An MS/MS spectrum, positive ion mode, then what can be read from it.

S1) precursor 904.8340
strong (>30%): 904.8300 [precursor]
medium (5-30%): 102.1283 648.6253 [C42H82NO3+] 886.8567 887.7267
weak (<5%): 74.0982 264.2710 311.2412 573.4891 575.5022 [C37H67O4+] 576.4952 [C36H66NO4+] 576.5227 [C33H70NO6+] 577.5197 [C37H69O4+] 603.5324 [C39H71O4+] 604.5844 605.4821 622.6102 [C40H80NO3+] 630.6030 [C38H80NO5+] 647.4916 666.6434 [C42H84NO4+] 886.7699 886.9078
Annotation: Ion formula C57H110NO6+; adduct and structure open. Class: Glycerolipids. RT 607 s.

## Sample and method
Sample origin: Mus musculus
Sample: method: QTOF positive mode; genotype: wild type; material: liver; medium: high fat diet for 10 weeks
Data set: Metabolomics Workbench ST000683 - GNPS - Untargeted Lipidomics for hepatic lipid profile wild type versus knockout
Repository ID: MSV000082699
